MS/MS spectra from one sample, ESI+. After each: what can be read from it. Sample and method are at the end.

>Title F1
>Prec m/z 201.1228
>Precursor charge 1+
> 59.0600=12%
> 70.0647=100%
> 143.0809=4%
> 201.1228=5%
The ion is C9H17N2O3+. Eluted at 4.2 min. CE 35.
Peak formulas, by exact mass: 201.1228 C9H17N2O3+ (precursor); 143.0809 C6H11N2O2+ (loss of C3H6O); 70.0647 C4H8N+; 59.0600 C2H7N2+

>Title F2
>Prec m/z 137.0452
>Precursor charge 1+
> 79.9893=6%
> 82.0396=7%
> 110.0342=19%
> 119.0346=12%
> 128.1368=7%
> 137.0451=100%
C5H5N4O+; most likely C5H4N4O as [M+H]+. No structure assigned. Eluted at 4.4 min. CE 35.
Possible structures for C5H4N4O [M+H]+ (probability): Hypoxanthine, Oc1ncnc2nc[nH]c12, p=0.18; Allopurinol, Oc1ncnc2n[nH]cc12, p=0.10; 3,4-dihydroimidazo[4,5-b]pyrazin-5-one, O=c1cnc2nc[nH]c2[nH]1, p=0.07; other, p=0.65
Peak formulas, by exact mass: 137.0451 C5H5N4O+ (precursor); 119.0346 C5H3N4+ (loss of H2O); 110.0342 C4H4N3O+ (loss of HCN); 82.0396 C3H4N3+ (loss of C2HNO)

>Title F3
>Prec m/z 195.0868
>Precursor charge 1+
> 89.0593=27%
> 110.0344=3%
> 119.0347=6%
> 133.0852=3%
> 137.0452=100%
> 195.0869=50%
C8H11N4O2+; most likely C8H10N4O2 as [M+H]+. No structure assigned. Likely class: Imidazopyrimidines. Eluted at 4.4 min. CE 35.
Possible structures for C8H10N4O2 [M+H]+ (probability): 9-(3-hydroxypropyl)-1H-purin-6-one, O=c1[nH]cnc2c1ncn2CCCO, p=0.18; 9-(2-hydroxypropyl)-1H-purin-6-one, CC(O)Cn1cnc2c(=O)[nH]cnc21, p=0.05; OCCCOc1ncnc2nc[nH]c12 (in silico), p=0.04; other, p=0.73
Peak formulas, by exact mass: 195.0869 C8H11N4O2+ (precursor); 137.0452 C5H5N4O+ (loss of C3H6O); 119.0347 C5H3N4+ (loss of C3H8O2)

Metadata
Acquired on: Obitrap ID-X Tribrid
Study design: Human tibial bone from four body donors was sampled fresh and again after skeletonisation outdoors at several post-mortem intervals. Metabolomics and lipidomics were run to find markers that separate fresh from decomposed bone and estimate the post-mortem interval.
Run type: pooled QC
Method: HILIC, positive ESI, metabolomics
Sample metadata: material: Bone
Project: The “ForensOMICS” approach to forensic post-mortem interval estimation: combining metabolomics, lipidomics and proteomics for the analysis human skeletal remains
